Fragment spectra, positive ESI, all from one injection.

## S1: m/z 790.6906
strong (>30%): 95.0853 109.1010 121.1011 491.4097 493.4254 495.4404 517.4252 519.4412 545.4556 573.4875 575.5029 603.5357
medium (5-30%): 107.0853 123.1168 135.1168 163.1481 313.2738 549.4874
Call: Lipid: TG 46:3 (C49H88O6, [M+NH4]+). RT = 1579 s.
Peak formulas, by exact mass: 95.0853 = C7H11+; 107.0853 = C8H11+; 109.1010 = C8H13+; 121.1011 = C9H13+; 123.1168 = C9H15+; 135.1168 = C10H15+; 163.1481 = C12H19+; 313.2738 = C19H37O3+; 491.4097 = C31H55O4+; 493.4254 = C31H57O4+; 495.4404 = C31H59O4+; 517.4252 = C33H57O4+; 519.4412 = C33H59O4+; 545.4556 = C35H61O4+; 549.4874 = C35H65O4+; 573.4875 = C37H65O4+; 575.5029 = C37H67O4+; 603.5357 = C39H71O4+

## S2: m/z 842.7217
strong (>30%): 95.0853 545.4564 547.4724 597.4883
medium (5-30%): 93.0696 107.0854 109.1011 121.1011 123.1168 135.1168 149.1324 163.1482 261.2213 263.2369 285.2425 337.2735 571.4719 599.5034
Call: triacylglycerol; TG 50:5; C53H92O6; [M+NH4]+. RT = 1583 s.
Peak formulas, by exact mass: 93.0696 = C7H9+; 95.0853 = C7H11+; 107.0854 = C8H11+; 109.1011 = C8H13+; 121.1011 = C9H13+; 123.1168 = C9H15+; 135.1168 = C10H15+; 149.1324 = C11H17+; 163.1482 = C12H19+; 261.2213 = C18H29O+; 263.2369 = C18H31O+; 285.2425 = C17H33O3+; 337.2735 = C21H37O3+; 545.4564 = C35H61O4+; 547.4724 = C35H63O4+; 571.4719 = C37H63O4+; 597.4883 = C39H65O4+; 599.5034 = C39H67O4+

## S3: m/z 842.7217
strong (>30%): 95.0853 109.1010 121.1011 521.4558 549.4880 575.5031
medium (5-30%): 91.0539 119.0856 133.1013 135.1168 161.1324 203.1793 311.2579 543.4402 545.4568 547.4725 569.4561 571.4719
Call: [M+NH4]+ of TG 50:5, C53H92O6 (rule-based lipid annotation). Only the total of carbons and double bonds is known. RT = 1594 s.
Peak formulas, by exact mass: 91.0539 = C7H7+; 95.0853 = C7H11+; 109.1010 = C8H13+; 119.0856 = C9H11+; 121.1011 = C9H13+; 133.1013 = C10H13+; 135.1168 = C10H15+; 161.1324 = C12H17+; 203.1793 = C15H23+; 311.2579 = C19H35O3+; 521.4558 = C33H61O4+; 543.4402 = C35H59O4+; 545.4568 = C35H61O4+; 547.4725 = C35H63O4+; 549.4880 = C35H65O4+; 569.4561 = C37H61O4+; 571.4719 = C37H63O4+; 575.5031 = C37H67O4+

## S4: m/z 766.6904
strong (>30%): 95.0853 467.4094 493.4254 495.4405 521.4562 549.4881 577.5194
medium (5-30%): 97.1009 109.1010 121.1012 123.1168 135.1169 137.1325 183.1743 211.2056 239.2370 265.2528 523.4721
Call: [M+NH4]+ of TG 44:1, C47H88O6 (rule-based lipid annotation). Sum composition; the individual chains are not resolved. RT = 1594 s.
Peak formulas, by exact mass: 95.0853 = C7H11+; 97.1009 = C7H13+; 109.1010 = C8H13+; 121.1012 = C9H13+; 123.1168 = C9H15+; 135.1169 = C10H15+; 137.1325 = C10H17+; 183.1743 = C12H23O+; 211.2056 = C14H27O+; 239.2370 = C16H31O+; 265.2528 = C18H33O+; 467.4094 = C29H55O4+; 493.4254 = C31H57O4+; 495.4405 = C31H59O4+; 521.4562 = C33H61O4+; 523.4721 = C33H63O4+; 549.4881 = C35H65O4+; 577.5194 = C37H69O4+

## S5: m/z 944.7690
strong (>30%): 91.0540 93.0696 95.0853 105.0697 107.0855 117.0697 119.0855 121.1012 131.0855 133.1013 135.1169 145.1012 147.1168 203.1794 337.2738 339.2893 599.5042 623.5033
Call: [M+NH4]+ of TG 58:10, C61H98O6 (rule-based lipid annotation). Sum composition; the individual chains are not resolved. RT = 1598 s.
Peak formulas, by exact mass: 91.0540 = C7H7+; 93.0696 = C7H9+; 95.0853 = C7H11+; 105.0697 = C8H9+; 107.0855 = C8H11+; 117.0697 = C9H9+; 119.0855 = C9H11+; 121.1012 = C9H13+; 131.0855 = C10H11+; 133.1013 = C10H13+; 135.1169 = C10H15+; 145.1012 = C11H13+; 147.1168 = C11H15+; 203.1794 = C15H23+; 337.2738 = C21H37O3+; 339.2893 = C21H39O3+; 599.5042 = C39H67O4+; 623.5033 = C41H67O4+

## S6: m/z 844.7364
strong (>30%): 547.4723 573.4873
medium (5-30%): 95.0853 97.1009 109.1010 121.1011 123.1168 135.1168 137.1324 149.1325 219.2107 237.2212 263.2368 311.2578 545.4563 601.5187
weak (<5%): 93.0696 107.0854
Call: Level 3: TG 50:4 | C53H94O6 | [M+NH4]+. RT = 1599 s.
Peak formulas, by exact mass: 93.0696 = C7H9+; 95.0853 = C7H11+; 97.1009 = C7H13+; 109.1010 = C8H13+; 121.1011 = C9H13+; 123.1168 = C9H15+; 135.1168 = C10H15+; 137.1324 = C10H17+; 149.1325 = C11H17+; 219.2107 = C16H27+; 237.2212 = C16H29O+; 263.2368 = C18H31O+; 311.2578 = C19H35O3+; 545.4563 = C35H61O4+; 547.4723 = C35H63O4+; 573.4873 = C37H65O4+; 601.5187 = C39H69O4+

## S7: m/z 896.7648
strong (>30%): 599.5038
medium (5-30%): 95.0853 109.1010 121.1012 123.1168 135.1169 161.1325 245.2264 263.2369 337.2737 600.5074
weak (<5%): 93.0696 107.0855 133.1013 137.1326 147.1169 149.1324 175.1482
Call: Level 3: TG 54:6 | C57H98O6 | [M+NH4]+. RT = 1608 s.
Peak formulas, by exact mass: 93.0696 = C7H9+; 95.0853 = C7H11+; 107.0855 = C8H11+; 109.1010 = C8H13+; 121.1012 = C9H13+; 123.1168 = C9H15+; 133.1013 = C10H13+; 135.1169 = C10H15+; 137.1326 = C10H17+; 147.1169 = C11H15+; 149.1324 = C11H17+; 161.1325 = C12H17+; 175.1482 = C13H19+; 245.2264 = C18H29+; 263.2369 = C18H31O+; 337.2737 = C21H37O3+; 599.5038 = C39H67O4+

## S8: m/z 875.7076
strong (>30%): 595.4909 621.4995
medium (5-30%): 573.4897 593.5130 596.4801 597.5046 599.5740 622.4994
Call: Tentative composition C55H96NaO6+. RT = 1608 s.
Peak formulas, by exact mass: 597.5046 = C34H70NaO6+

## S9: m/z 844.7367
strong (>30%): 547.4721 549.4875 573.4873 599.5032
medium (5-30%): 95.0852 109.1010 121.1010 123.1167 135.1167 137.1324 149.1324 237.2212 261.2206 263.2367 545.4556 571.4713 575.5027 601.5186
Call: [M+NH4]+ of TG 50:4, C53H94O6 (rule-based lipid annotation). Only the total of carbons and double bonds is known. RT = 1610 s.
Peak formulas, by exact mass: 95.0852 = C7H11+; 109.1010 = C8H13+; 121.1010 = C9H13+; 123.1167 = C9H15+; 135.1167 = C10H15+; 137.1324 = C10H17+; 149.1324 = C11H17+; 237.2212 = C16H29O+; 261.2206 = C18H29O+; 263.2367 = C18H31O+; 545.4556 = C35H61O4+; 547.4721 = C35H63O4+; 549.4875 = C35H65O4+; 571.4713 = C37H63O4+; 573.4873 = C37H65O4+; 575.5027 = C37H67O4+; 599.5032 = C39H67O4+; 601.5186 = C39H69O4+

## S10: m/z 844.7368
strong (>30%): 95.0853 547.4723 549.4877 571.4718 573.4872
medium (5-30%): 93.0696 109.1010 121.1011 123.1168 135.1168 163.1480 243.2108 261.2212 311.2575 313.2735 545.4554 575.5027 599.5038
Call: Lipid: TG 50:4 (C53H94O6, [M+NH4]+). Only the total of carbons and double bonds is known. RT = 1618 s.
Peak formulas, by exact mass: 93.0696 = C7H9+; 95.0853 = C7H11+; 109.1010 = C8H13+; 121.1011 = C9H13+; 123.1168 = C9H15+; 135.1168 = C10H15+; 163.1480 = C12H19+; 243.2108 = C18H27+; 261.2212 = C18H29O+; 311.2575 = C19H35O3+; 313.2735 = C19H37O3+; 545.4554 = C35H61O4+; 547.4723 = C35H63O4+; 549.4877 = C35H65O4+; 571.4718 = C37H63O4+; 573.4872 = C37H65O4+; 575.5027 = C37H67O4+; 599.5038 = C39H67O4+

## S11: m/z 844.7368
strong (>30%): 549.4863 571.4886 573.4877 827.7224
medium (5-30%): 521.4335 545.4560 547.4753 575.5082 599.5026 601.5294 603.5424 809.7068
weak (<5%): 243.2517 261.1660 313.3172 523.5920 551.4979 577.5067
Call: [M+NH4]+ of TG 50:4, C53H94O6 (rule-based lipid annotation). RT = 1619 s.
Peak formulas, by exact mass: 545.4560 = C35H61O4+; 549.4863 = C35H65O4+; 573.4877 = C37H65O4+; 599.5026 = C39H67O4+

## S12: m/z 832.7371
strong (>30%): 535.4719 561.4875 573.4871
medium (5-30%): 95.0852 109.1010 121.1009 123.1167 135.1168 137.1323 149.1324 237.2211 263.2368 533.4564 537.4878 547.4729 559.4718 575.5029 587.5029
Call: Lipid: TG 49:3 (C52H94O6, [M+NH4]+). RT = 1621 s.
Peak formulas, by exact mass: 95.0852 = C7H11+; 109.1010 = C8H13+; 121.1009 = C9H13+; 123.1167 = C9H15+; 135.1168 = C10H15+; 137.1323 = C10H17+; 149.1324 = C11H17+; 237.2211 = C16H29O+; 263.2368 = C18H31O+; 533.4564 = C34H61O4+; 535.4719 = C34H63O4+; 537.4878 = C34H65O4+; 547.4729 = C35H63O4+; 559.4718 = C36H63O4+; 561.4875 = C36H65O4+; 573.4871 = C37H65O4+; 575.5029 = C37H67O4+; 587.5029 = C38H67O4+

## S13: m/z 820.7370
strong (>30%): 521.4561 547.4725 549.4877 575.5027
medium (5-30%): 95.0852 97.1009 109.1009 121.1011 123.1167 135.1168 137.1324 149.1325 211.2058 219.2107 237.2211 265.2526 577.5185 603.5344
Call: Level 3: TG 48:2 | C51H94O6 | [M+NH4]+. Sum composition; the individual chains are not resolved. RT = 1627 s.
Peak formulas, by exact mass: 95.0852 = C7H11+; 97.1009 = C7H13+; 109.1009 = C8H13+; 121.1011 = C9H13+; 123.1167 = C9H15+; 135.1168 = C10H15+; 137.1324 = C10H17+; 149.1325 = C11H17+; 211.2058 = C14H27O+; 219.2107 = C16H27+; 237.2211 = C16H29O+; 265.2526 = C18H33O+; 521.4561 = C33H61O4+; 547.4725 = C35H63O4+; 549.4877 = C35H65O4+; 575.5027 = C37H67O4+; 577.5185 = C37H69O4+; 603.5344 = C39H71O4+

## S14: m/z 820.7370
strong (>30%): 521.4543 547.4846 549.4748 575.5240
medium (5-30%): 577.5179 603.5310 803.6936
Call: Ion formula C51H98NO6+; adduct and structure open. Class: Glycerolipids. RT = 1627 s.
Peak formulas, by exact mass: 521.4543 = C33H61O4+; 549.4748 = C34H63NO4+•; 575.5240 = C34H71O6+; 577.5179 = C37H69O4+

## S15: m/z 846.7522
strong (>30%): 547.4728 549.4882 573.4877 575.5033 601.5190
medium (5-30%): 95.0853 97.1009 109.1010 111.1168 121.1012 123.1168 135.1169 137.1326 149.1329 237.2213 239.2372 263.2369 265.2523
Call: Lipid: TG 50:3 (C53H96O6, [M+NH4]+). RT = 1631 s.
Peak formulas, by exact mass: 95.0853 = C7H11+; 97.1009 = C7H13+; 109.1010 = C8H13+; 111.1168 = C8H15+; 121.1012 = C9H13+; 123.1168 = C9H15+; 135.1169 = C10H15+; 137.1326 = C10H17+; 149.1329 = C11H17+; 237.2213 = C16H29O+; 239.2372 = C16H31O+; 263.2369 = C18H31O+; 265.2523 = C18H33O+; 547.4728 = C35H63O4+; 549.4882 = C35H65O4+; 573.4877 = C37H65O4+; 575.5033 = C37H67O4+; 601.5190 = C39H69O4+

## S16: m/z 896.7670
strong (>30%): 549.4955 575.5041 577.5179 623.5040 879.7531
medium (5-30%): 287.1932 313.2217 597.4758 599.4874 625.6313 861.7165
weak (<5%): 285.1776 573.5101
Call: Likely formula C57H98O6 ([M+NH4]+, ion C57H102NO6+). Class: Glycerolipids. RT = 1636 s.
Peak formulas, by exact mass: 575.5041 = C37H67O4+; 577.5179 = C37H69O4+; 597.4758 = C38H63NO4+•; 623.5040 = C41H67O4+

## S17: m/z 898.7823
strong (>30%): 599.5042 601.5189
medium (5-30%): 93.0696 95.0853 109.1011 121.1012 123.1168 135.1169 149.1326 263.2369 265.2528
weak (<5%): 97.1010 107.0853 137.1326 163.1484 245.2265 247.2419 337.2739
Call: Level 3: TG 54:5 | C57H100O6 | [M+NH4]+. RT = 1637 s.
Peak formulas, by exact mass: 93.0696 = C7H9+; 95.0853 = C7H11+; 107.0853 = C8H11+; 109.1011 = C8H13+; 121.1012 = C9H13+; 123.1168 = C9H15+; 135.1169 = C10H15+; 149.1326 = C11H17+; 163.1484 = C12H19+; 245.2265 = C18H29+; 263.2369 = C18H31O+; 265.2528 = C18H33O+; 337.2739 = C21H37O3+; 599.5042 = C39H67O4+; 601.5189 = C39H69O4+

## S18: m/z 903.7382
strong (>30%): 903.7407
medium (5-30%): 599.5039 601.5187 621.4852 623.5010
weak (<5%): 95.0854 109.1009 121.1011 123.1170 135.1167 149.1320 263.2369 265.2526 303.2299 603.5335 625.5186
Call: Likely formula C57H100O6 ([M+Na]+, ion C57H100NaO6+). Class: Glycerolipids. RT = 1639 s.
Peak formulas, by exact mass: 95.0854 = C7H11+; 109.1009 = C8H13+; 263.2369 = C18H31O+; 265.2526 = C18H33O+; 303.2299 = C18H32NaO2+; 599.5039 = C39H67O4+; 601.5187 = C39H69O4+; 625.5186 = C41H69O4+; 903.7407 = C57H100NaO6+ precursor

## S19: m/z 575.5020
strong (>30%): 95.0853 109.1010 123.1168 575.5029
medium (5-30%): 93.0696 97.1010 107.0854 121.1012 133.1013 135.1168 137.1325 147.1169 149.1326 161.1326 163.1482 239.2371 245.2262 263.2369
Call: Ion formula C37H67O4+; adduct and structure open. Class: Glycerolipids. RT = 1639 s.
Peak formulas, by exact mass: 93.0696 = C7H9+; 95.0853 = C7H11+; 97.1010 = C7H13+; 107.0854 = C8H11+; 109.1010 = C8H13+; 121.1012 = C9H13+; 123.1168 = C9H15+; 133.1013 = C10H13+; 135.1168 = C10H15+; 137.1325 = C10H17+; 147.1169 = C11H15+; 149.1326 = C11H17+; 161.1326 = C12H17+; 163.1482 = C12H19+; 239.2371 = C16H31O+; 245.2262 = C18H29+; 263.2369 = C18H31O+; 575.5029 = C37H67O4+ precursor

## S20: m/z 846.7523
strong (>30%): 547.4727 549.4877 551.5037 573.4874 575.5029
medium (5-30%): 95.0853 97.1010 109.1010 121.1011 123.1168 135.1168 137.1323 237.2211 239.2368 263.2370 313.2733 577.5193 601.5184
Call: triacylglycerol; TG 50:3; C53H96O6; [M+NH4]+. Sum composition; the individual chains are not resolved. RT = 1641 s.
Peak formulas, by exact mass: 95.0853 = C7H11+; 97.1010 = C7H13+; 109.1010 = C8H13+; 121.1011 = C9H13+; 123.1168 = C9H15+; 135.1168 = C10H15+; 137.1323 = C10H17+; 237.2211 = C16H29O+; 239.2368 = C16H31O+; 263.2370 = C18H31O+; 313.2733 = C19H37O3+; 547.4727 = C35H63O4+; 549.4877 = C35H65O4+; 551.5037 = C35H67O4+; 573.4874 = C37H65O4+; 575.5029 = C37H67O4+; 577.5193 = C37H69O4+; 601.5184 = C39H69O4+

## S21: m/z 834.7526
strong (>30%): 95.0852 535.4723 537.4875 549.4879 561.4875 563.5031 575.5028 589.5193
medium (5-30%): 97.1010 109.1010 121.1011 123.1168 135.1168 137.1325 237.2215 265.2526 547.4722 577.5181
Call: Level 3: TG 49:2 | C52H96O6 | [M+NH4]+. RT = 1644 s.
Peak formulas, by exact mass: 95.0852 = C7H11+; 97.1010 = C7H13+; 109.1010 = C8H13+; 121.1011 = C9H13+; 123.1168 = C9H15+; 135.1168 = C10H15+; 137.1325 = C10H17+; 237.2215 = C16H29O+; 265.2526 = C18H33O+; 535.4723 = C34H63O4+; 537.4875 = C34H65O4+; 547.4722 = C35H63O4+; 549.4879 = C35H65O4+; 561.4875 = C36H65O4+; 563.5031 = C36H67O4+; 575.5028 = C37H67O4+; 577.5181 = C37H69O4+; 589.5193 = C38H69O4+

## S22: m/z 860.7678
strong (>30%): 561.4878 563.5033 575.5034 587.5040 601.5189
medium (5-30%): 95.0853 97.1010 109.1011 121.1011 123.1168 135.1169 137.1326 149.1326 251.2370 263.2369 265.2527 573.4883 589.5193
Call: Level 3: TG 51:3 | C54H98O6 | [M+NH4]+. RT = 1646 s.
Peak formulas, by exact mass: 95.0853 = C7H11+; 97.1010 = C7H13+; 109.1011 = C8H13+; 121.1011 = C9H13+; 123.1168 = C9H15+; 135.1169 = C10H15+; 137.1326 = C10H17+; 149.1326 = C11H17+; 251.2370 = C17H31O+; 263.2369 = C18H31O+; 265.2527 = C18H33O+; 561.4878 = C36H65O4+; 563.5033 = C36H67O4+; 573.4883 = C37H65O4+; 575.5034 = C37H67O4+; 587.5040 = C38H67O4+; 589.5193 = C38H69O4+; 601.5189 = C39H69O4+

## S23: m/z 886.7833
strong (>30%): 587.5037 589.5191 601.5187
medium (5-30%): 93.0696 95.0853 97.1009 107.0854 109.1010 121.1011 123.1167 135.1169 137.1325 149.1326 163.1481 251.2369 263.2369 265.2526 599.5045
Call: [M+NH4]+ of TG 53:4, C56H100O6 (rule-based lipid annotation). RT = 1648 s.
Peak formulas, by exact mass: 93.0696 = C7H9+; 95.0853 = C7H11+; 97.1009 = C7H13+; 107.0854 = C8H11+; 109.1010 = C8H13+; 121.1011 = C9H13+; 123.1167 = C9H15+; 135.1169 = C10H15+; 137.1325 = C10H17+; 149.1326 = C11H17+; 163.1481 = C12H19+; 251.2369 = C17H31O+; 263.2369 = C18H31O+; 265.2526 = C18H33O+; 587.5037 = C38H67O4+; 589.5191 = C38H69O4+; 599.5045 = C39H67O4+; 601.5187 = C39H69O4+

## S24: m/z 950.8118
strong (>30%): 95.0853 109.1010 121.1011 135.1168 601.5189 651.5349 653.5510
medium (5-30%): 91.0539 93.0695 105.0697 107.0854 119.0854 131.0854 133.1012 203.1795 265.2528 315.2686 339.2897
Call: triacylglycerol; TG 58:7; C61H104O6; [M+NH4]+. RT = 1649 s.
Peak formulas, by exact mass: 91.0539 = C7H7+; 93.0695 = C7H9+; 95.0853 = C7H11+; 105.0697 = C8H9+; 107.0854 = C8H11+; 109.1010 = C8H13+; 119.0854 = C9H11+; 121.1011 = C9H13+; 131.0854 = C10H11+; 133.1012 = C10H13+; 135.1168 = C10H15+; 203.1795 = C15H23+; 265.2528 = C18H33O+; 315.2686 = C22H35O+; 339.2897 = C21H39O3+; 601.5189 = C39H69O4+; 651.5349 = C43H71O4+; 653.5510 = C43H73O4+

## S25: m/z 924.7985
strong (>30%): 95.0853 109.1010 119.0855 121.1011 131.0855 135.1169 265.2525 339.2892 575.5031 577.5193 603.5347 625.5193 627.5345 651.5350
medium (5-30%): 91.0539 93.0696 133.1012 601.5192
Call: triacylglycerol; TG 56:6; C59H102O6; [M+NH4]+. RT = 1651 s.
Peak formulas, by exact mass: 91.0539 = C7H7+; 93.0696 = C7H9+; 95.0853 = C7H11+; 109.1010 = C8H13+; 119.0855 = C9H11+; 121.1011 = C9H13+; 131.0855 = C10H11+; 133.1012 = C10H13+; 135.1169 = C10H15+; 265.2525 = C18H33O+; 339.2892 = C21H39O3+; 575.5031 = C37H67O4+; 577.5193 = C37H69O4+; 601.5192 = C39H69O4+; 603.5347 = C39H71O4+; 625.5193 = C41H69O4+; 627.5345 = C41H71O4+; 651.5350 = C43H71O4+

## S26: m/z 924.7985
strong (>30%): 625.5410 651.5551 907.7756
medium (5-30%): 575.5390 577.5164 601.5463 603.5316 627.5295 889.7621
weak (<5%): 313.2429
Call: Likely formula C59H102O6 ([M+NH4]+, ion C59H106NO6+). Class: Glycerolipids. RT = 1651 s.
Peak formulas, by exact mass: 575.5390 = C38H71O3+; 625.5410 = C38H73O6+; 651.5551 = C40H75O6+; 889.7621 = C59H101O5+; 907.7756 = C59H103O6+

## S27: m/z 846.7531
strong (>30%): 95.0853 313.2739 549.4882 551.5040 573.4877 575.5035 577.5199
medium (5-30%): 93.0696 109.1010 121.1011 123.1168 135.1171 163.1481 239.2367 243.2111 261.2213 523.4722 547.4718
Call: Level 3: TG 50:3 | C53H96O6 | [M+NH4]+. RT = 1651 s.
Peak formulas, by exact mass: 93.0696 = C7H9+; 95.0853 = C7H11+; 109.1010 = C8H13+; 121.1011 = C9H13+; 123.1168 = C9H15+; 135.1171 = C10H15+; 163.1481 = C12H19+; 239.2367 = C16H31O+; 243.2111 = C18H27+; 261.2213 = C18H29O+; 313.2739 = C19H37O3+; 523.4722 = C33H63O4+; 547.4718 = C35H63O4+; 549.4882 = C35H65O4+; 551.5040 = C35H67O4+; 573.4877 = C37H65O4+; 575.5035 = C37H67O4+; 577.5199 = C37H69O4+

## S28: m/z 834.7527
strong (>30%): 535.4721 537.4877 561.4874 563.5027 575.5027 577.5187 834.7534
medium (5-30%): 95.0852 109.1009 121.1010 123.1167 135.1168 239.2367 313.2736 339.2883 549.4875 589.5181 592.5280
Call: Level 3: TG 49:2 | C52H96O6 | [M+NH4]+. RT = 1654 s.
Peak formulas, by exact mass: 95.0852 = C7H11+; 109.1009 = C8H13+; 121.1010 = C9H13+; 123.1167 = C9H15+; 135.1168 = C10H15+; 239.2367 = C16H31O+; 313.2736 = C19H37O3+; 339.2883 = C21H39O3+; 535.4721 = C34H63O4+; 537.4877 = C34H65O4+; 549.4875 = C35H65O4+; 561.4874 = C36H65O4+; 563.5027 = C36H67O4+; 575.5027 = C37H67O4+; 577.5187 = C37H69O4+; 589.5181 = C38H69O4+; 592.5280 = C37H70NO4+; 834.7534 = C52H100NO6+ precursor

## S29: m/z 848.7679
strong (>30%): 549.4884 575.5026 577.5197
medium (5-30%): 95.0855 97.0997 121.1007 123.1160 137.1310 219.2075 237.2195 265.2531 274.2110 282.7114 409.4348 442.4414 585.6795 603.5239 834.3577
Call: Level 3: TG 50:2 | C53H98O6 | [M+NH4]+. RT = 1656 s.
Peak formulas, by exact mass: 95.0855 = C7H11+; 121.1007 = C9H13+; 123.1160 = C9H15+; 265.2531 = C18H33O+; 442.4414 = C31H56N+; 549.4884 = C35H65O4+; 575.5026 = C37H67O4+; 577.5197 = C37H69O4+

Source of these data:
MS platform: LTQ Velos ETD
Run type: pooled QC
Method: LC-MS/MS lipidomics positive mode
Dataset: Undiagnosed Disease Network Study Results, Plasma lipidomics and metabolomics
